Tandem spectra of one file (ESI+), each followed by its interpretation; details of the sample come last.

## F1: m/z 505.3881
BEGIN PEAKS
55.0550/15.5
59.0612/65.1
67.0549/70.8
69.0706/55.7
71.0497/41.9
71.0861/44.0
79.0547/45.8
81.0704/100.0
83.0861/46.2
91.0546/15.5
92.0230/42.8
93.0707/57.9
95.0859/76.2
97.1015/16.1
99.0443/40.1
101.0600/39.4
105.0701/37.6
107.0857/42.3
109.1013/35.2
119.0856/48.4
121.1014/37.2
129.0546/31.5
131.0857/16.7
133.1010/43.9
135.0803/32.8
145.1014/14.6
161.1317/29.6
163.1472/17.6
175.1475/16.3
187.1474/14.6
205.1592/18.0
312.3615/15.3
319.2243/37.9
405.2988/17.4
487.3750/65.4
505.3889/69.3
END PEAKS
Formula only (level 4): ion C31H53O5+; adduct uncertain. Retention time: 5.8 min.
Annotated peaks: 55.0550 C4H7+; 67.0549 C5H7+; 69.0706 C5H9+; 71.0497 C4H7O+; 71.0861 C5H11+; 79.0547 C6H7+; 81.0704 C6H9+; 83.0861 C6H11+; 91.0546 C7H7+; 93.0707 C7H9+; 95.0859 C7H11+; 97.1015 C7H13+; 99.0443 C5H7O2+; 101.0600 C5H9O2+; 105.0701 C8H9+; 107.0857 C8H11+; 109.1013 C8H13+; 119.0856 C9H11+; 121.1014 C9H13+; 129.0546 C6H9O3+; 131.0857 C10H11+; 133.1010 C10H13+; 135.0803 C9H11O+; 145.1014 C11H13+; 205.1592 C14H21O+; 505.3889 C31H53O5+ (precursor)

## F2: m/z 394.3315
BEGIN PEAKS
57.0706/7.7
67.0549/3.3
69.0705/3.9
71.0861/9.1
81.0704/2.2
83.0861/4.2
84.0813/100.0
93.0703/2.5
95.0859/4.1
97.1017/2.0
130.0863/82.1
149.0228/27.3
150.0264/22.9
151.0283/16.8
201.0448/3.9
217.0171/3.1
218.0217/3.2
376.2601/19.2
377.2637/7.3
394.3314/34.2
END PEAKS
Composition C24H44NO3+; not identified further. (p = 0.99). Retention time: 6.0 min.
Annotated peaks: 57.0706 C4H9+; 71.0861 C5H11+; 83.0861 C6H11+; 84.0813 C5H10N+; 95.0859 C7H11+; 130.0863 C6H12NO2+; 394.3314 C24H44NO3+ (precursor)

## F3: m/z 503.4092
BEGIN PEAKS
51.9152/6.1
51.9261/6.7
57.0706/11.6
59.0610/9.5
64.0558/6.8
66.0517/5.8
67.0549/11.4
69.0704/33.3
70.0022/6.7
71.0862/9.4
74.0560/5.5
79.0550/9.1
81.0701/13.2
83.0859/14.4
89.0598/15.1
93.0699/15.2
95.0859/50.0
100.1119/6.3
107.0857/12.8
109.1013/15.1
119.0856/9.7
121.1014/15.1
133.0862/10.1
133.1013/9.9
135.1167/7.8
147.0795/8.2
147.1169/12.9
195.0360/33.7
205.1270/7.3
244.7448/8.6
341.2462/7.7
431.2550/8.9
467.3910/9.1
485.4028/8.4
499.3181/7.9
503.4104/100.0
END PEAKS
Composition C32H55O4+; not identified further. (p = 0.95). Retention time: 5.6 min.
Annotated peaks: 57.0706 C4H9+; 67.0549 C5H7+; 69.0704 C5H9+; 71.0862 C5H11+; 79.0550 C6H7+; 81.0701 C6H9+; 83.0859 C6H11+; 93.0699 C7H9+; 95.0859 C7H11+; 107.0857 C8H11+; 109.1013 C8H13+; 119.0856 C9H11+; 121.1014 C9H13+; 133.1013 C10H13+; 135.1167 C10H15+; 147.1169 C11H15+; 467.3910 C32H51O2+; 503.4104 C32H55O4+ (precursor)

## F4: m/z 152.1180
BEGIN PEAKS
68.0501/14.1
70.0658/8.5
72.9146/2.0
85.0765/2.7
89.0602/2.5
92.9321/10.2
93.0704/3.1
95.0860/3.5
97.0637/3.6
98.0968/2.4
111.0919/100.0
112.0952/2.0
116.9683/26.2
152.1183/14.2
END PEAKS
Composition C8H14N3+; not identified further. (p = 1.00). Retention time: 3.7 min.
Annotated peaks: 68.0501 C4H6N+; 70.0658 C4H8N+; 111.0919 C6H11N2+; 152.1183 C8H14N3+ (precursor)

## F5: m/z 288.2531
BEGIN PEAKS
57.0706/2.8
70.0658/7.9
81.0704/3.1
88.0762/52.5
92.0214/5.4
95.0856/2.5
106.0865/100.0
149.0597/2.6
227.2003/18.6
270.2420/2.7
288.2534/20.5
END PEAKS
Neutral formula C16H33NO3 ([M+H]+); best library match Lauryl diethanolamide, SMILES CCCCCCCCCCCC(=O)N(CCO)CCO. Chain, branch and double-bond positions are not determined. Retention time: 2.8 min.
Annotated peaks: 57.0706 C4H9+; 70.0658 C4H8N+; 81.0704 C6H9+; 88.0762 C4H10NO+; 95.0856 C7H11+; 106.0865 C4H12NO2+; 227.2003 C14H27O2+; 288.2534 C16H34NO3+ (precursor)

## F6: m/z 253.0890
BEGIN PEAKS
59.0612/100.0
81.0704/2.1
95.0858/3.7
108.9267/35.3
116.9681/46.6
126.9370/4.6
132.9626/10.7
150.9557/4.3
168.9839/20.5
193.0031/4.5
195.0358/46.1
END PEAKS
No confident match or formula. Retention time: 5.6 min.

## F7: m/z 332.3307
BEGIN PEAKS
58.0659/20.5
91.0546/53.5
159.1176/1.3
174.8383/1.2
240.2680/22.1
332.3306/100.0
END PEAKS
[M]+ of C23H42N: Benzyl-dimethyl-tetradecylammonium, CCCCCCCCCCCCCC[N+](C)(C)Cc1ccccc1, or an isomer much like it. (p = 0.96). Retention time: 3.3 min.
Annotated peaks: 58.0659 C3H8N+; 91.0546 C7H7+; 332.3306 C23H42N+ (precursor)
Structure candidates for C23H42N [M]+, most likely first: Benzyl-dimethyl-tetradecylammonium, CCCCCCCCCCCCCC[N+](C)(C)Cc1ccccc1, p=0.96; something else, p=0.04

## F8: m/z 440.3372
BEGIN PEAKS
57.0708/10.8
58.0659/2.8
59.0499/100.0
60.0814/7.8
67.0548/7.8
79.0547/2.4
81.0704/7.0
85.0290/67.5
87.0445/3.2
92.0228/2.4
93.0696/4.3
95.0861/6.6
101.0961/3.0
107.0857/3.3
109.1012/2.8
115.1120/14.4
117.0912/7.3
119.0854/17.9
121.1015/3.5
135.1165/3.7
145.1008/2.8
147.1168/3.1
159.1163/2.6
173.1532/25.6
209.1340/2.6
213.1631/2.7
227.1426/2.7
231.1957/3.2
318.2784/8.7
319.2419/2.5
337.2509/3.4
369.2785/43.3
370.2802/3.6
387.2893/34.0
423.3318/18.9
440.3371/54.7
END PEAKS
[M+H]+ of CAR 18:2;O, C25H45NO5 (rule-based lipid annotation). Retention time: 2.7 min.
Annotated peaks: 57.0708 C4H9+; 59.0499 C3H7O+; 60.0814 C3H10N+; 67.0548 C5H7+; 81.0704 C6H9+; 85.0290 C4H5O2+; 93.0696 C7H9+; 95.0861 C7H11+; 115.1120 C7H15O+; 117.0912 C6H13O2+; 119.0854 C9H11+; 173.1532 C10H21O2+; 387.2893 C25H39O3+; 440.3371 C25H46NO5+ (precursor)

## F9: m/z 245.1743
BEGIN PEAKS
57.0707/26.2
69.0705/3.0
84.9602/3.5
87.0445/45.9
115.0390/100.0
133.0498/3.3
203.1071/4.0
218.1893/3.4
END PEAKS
Ion C13H25O4+, likely [M+H]+ of C13H24O4; structure open. (p = 0.99). Retention time: 2.8 min.
Annotated peaks: 57.0707 C4H9+; 87.0445 C4H7O2+; 115.0390 C5H7O3+
Structure candidates for C13H24O4 [M+H]+, most likely first: dibutyl pentanedioate, CCCCOC(=O)CCCC(=O)OCCCC, p=0.13; bis(2-methylpropyl) pentanedioate, CC(C)COC(=O)CCCC(=O)OCC(C)C, p=0.04; something else, p=0.83

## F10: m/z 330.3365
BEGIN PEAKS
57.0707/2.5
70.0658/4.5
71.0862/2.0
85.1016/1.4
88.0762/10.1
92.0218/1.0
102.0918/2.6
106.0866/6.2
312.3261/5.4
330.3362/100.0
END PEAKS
Composition C20H44NO2+; not identified further. (p = 1.00). Retention time: 3.8 min.
Annotated peaks: 57.0707 C4H9+; 71.0862 C5H11+; 85.1016 C6H13+; 312.3261 C20H42NO+; 330.3362 C20H44NO2+ (precursor)

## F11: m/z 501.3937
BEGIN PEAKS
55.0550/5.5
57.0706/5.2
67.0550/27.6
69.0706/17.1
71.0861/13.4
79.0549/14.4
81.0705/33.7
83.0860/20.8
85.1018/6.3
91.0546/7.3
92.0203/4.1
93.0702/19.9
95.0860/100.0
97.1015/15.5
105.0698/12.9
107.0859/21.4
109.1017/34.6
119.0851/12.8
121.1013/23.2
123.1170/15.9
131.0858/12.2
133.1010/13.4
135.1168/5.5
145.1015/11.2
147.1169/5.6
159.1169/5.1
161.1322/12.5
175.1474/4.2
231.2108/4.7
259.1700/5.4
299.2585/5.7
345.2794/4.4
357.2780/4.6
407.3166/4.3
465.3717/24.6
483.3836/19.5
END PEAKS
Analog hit: Dipterocarpol | CC(C)=CCCC(C)(O)C1CCC2(C)C1CCC1C3(C)CCC(=O)C(C)(C)C3CCC12C | [M+H]+ | delta +58.0055 | +C2H2O2. So [M+H]+ of C32H52O4. The link is tentative. Retention time: 4.5 min.
Annotated peaks: 55.0550 C4H7+; 57.0706 C4H9+; 67.0550 C5H7+; 69.0706 C5H9+; 79.0549 C6H7+; 81.0705 C6H9+; 83.0860 C6H11+; 91.0546 C7H7+; 93.0702 C7H9+; 95.0860 C7H11+; 105.0698 C8H9+; 107.0859 C8H11+; 109.1017 C8H13+; 119.0851 C9H11+; 121.1013 C9H13+; 123.1170 C9H15+; 131.0858 C10H11+; 133.1010 C10H13+; 135.1168 C10H15+; 145.1015 C11H13+; 147.1169 C11H15+; 159.1169 C12H15+; 161.1322 C12H17+; 231.2108 C17H27+; 259.1700 C17H23O2+; 483.3836 C32H51O3+

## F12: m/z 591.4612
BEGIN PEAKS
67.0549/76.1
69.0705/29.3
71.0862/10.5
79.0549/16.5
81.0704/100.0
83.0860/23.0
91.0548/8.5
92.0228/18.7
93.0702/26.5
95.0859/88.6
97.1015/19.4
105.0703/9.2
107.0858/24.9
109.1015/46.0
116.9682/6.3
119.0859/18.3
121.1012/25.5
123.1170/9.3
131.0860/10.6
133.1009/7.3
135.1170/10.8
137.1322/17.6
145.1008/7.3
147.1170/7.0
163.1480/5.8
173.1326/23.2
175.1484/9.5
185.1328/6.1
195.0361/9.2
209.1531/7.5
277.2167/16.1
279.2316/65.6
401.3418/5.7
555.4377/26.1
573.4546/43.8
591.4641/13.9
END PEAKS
Composition C36H63O6+; not identified further. (p = 0.99). Retention time: 5.6 min.
Annotated peaks: 67.0549 C5H7+; 69.0705 C5H9+; 71.0862 C5H11+; 79.0549 C6H7+; 81.0704 C6H9+; 83.0860 C6H11+; 91.0548 C7H7+; 93.0702 C7H9+; 95.0859 C7H11+; 97.1015 C7H13+; 105.0703 C8H9+; 107.0858 C8H11+; 109.1015 C8H13+; 119.0859 C9H11+; 121.1012 C9H13+; 123.1170 C9H15+; 131.0860 C10H11+; 133.1009 C10H13+; 135.1170 C10H15+; 137.1322 C10H17+; 145.1008 C11H13+; 147.1170 C11H15+; 163.1480 C12H19+; 173.1326 C13H17+; 175.1484 C13H19+; 185.1328 C14H17+; 277.2167 C18H29O2+; 401.3418 C27H45O2+; 573.4546 C36H61O5+; 591.4641 C36H63O6+ (precursor)

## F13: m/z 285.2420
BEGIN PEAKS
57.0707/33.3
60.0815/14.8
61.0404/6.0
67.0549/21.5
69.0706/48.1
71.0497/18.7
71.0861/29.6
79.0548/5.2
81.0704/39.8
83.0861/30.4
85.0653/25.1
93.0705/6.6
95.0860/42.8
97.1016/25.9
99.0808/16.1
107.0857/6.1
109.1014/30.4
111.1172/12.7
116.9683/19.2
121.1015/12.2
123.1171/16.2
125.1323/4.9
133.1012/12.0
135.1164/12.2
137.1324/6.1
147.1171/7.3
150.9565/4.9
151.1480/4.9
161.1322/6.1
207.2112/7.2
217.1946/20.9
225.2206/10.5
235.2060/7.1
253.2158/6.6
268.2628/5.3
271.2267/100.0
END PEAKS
Ion C17H33O3+, likely [M+H]+ of C17H32O3; structure open. (p = 0.90). Retention time: 3.7 min.
Annotated peaks: 57.0707 C4H9+; 67.0549 C5H7+; 69.0706 C5H9+; 71.0497 C4H7O+; 71.0861 C5H11+; 79.0548 C6H7+; 81.0704 C6H9+; 83.0861 C6H11+; 85.0653 C5H9O+; 93.0705 C7H9+; 95.0860 C7H11+; 97.1016 C7H13+; 99.0808 C6H11O+; 107.0857 C8H11+; 109.1014 C8H13+; 111.1172 C8H15+; 121.1015 C9H13+; 123.1171 C9H15+; 125.1323 C9H17+; 133.1012 C10H13+; 135.1164 C10H15+; 137.1324 C10H17+; 147.1171 C11H15+; 151.1480 C11H19+; 207.2112 C15H27+; 235.2060 C16H27O+; 271.2267 C16H31O3+
Structure candidates for C17H32O3 [M+H]+, most likely first: methyl 12-oxohexadecanoate, CCCCC(=O)CCCCCCCCCCC(=O)OC, p=0.10; methyl 11-oxohexadecanoate, CCCCCC(=O)CCCCCCCCCC(=O)OC, p=0.03; something else, p=0.87

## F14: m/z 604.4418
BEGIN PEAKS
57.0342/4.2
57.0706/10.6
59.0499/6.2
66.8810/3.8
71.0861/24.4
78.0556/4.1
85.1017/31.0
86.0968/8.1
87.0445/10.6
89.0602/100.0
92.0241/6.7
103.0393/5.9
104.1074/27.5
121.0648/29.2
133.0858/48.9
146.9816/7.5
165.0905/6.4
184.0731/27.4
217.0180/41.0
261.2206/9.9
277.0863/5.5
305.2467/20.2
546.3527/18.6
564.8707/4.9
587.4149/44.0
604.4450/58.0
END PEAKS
Composition C32H62NO9+; not identified further. (p = 0.99). Retention time: 3.7 min.
Annotated peaks: 57.0342 C3H5O+; 57.0706 C4H9+; 59.0499 C3H7O+; 71.0861 C5H11+; 85.1017 C6H13+; 87.0445 C4H7O2+; 103.0393 C4H7O3+; 121.0648 C8H9O+; 165.0905 C10H13O2+; 184.0731 C9H12O4+•; 604.4450 C32H62NO9+ (precursor)

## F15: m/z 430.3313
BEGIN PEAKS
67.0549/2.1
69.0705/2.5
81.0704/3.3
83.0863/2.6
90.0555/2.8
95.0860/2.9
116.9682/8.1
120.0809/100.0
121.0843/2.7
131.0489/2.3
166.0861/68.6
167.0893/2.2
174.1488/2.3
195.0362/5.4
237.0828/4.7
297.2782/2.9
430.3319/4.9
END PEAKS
Ion C27H44NO3+, likely [M+H]+ of C27H43NO3; structure open. Class: Carboxylic acids and derivatives. (p = 0.97). Retention time: 5.8 min.
Annotated peaks: 120.0809 C8H10N+; 166.0861 C9H12NO2+; 430.3319 C27H44NO3+ (precursor)

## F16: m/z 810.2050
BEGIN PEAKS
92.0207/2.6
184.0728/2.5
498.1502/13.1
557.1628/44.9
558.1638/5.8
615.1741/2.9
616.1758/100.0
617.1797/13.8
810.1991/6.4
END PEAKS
Unknown. Retention time: 4.4 min.

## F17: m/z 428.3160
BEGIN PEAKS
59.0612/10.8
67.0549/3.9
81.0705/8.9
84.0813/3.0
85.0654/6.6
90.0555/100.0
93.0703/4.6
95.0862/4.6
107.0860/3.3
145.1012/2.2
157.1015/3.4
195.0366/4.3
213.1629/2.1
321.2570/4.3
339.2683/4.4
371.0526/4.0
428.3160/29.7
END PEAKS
Composition C27H42NO3+; not identified further. (p = 0.99). Retention time: 5.8 min.
Annotated peaks: 81.0705 C6H9+; 85.0654 C5H9O+; 90.0555 C3H8NO2+; 93.0703 C7H9+; 95.0862 C7H11+; 339.2683 C24H35O+; 428.3160 C27H42NO3+ (precursor)
Structure candidates for C27H45NO5 [M+H-2H2O]+, most likely first: Ala-HDCA, CC(NC(=O)CCC(C)C1CCC2C3CC(O)C4CC(O)CCC4(C)C3CCC12C)C(=O)O (in silico), p=0.12; COC1CCC2(C)C(C1)CC(O)C1C2CCC2(C)C(C(C)CCC(=O)NCC(=O)O)CCC12, p=0.10; COC1CC2CC(O)CCC2(C)C2CCC3(C)C(C(C)CCC(=O)NCC(=O)O)CCC3C12, p=0.04; something else, p=0.74

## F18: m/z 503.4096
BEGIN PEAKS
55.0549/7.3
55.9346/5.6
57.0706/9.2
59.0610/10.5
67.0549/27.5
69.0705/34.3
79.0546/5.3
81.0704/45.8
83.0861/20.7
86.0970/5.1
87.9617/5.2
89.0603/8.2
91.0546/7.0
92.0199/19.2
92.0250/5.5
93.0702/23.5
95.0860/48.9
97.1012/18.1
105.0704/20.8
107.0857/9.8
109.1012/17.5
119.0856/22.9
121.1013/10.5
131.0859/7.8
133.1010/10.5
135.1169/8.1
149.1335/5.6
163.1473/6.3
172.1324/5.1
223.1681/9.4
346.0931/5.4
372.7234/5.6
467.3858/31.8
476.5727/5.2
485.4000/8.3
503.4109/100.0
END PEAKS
Level 4: C32H55O4+. Retention time: 6.9 min.
Annotated peaks: 55.0549 C4H7+; 57.0706 C4H9+; 67.0549 C5H7+; 69.0705 C5H9+; 79.0546 C6H7+; 81.0704 C6H9+; 83.0861 C6H11+; 91.0546 C7H7+; 92.0250 C6H4O+•; 93.0702 C7H9+; 95.0860 C7H11+; 97.1012 C7H13+; 105.0704 C8H9+; 107.0857 C8H11+; 109.1012 C8H13+; 119.0856 C9H11+; 121.1013 C9H13+; 131.0859 C10H11+; 133.1010 C10H13+; 135.1169 C10H15+; 149.1335 C11H17+; 485.4000 C32H53O3+; 503.4109 C32H55O4+ (precursor)

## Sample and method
Source: Homo sapiens
Acquired on: Q-Exactive MS
Study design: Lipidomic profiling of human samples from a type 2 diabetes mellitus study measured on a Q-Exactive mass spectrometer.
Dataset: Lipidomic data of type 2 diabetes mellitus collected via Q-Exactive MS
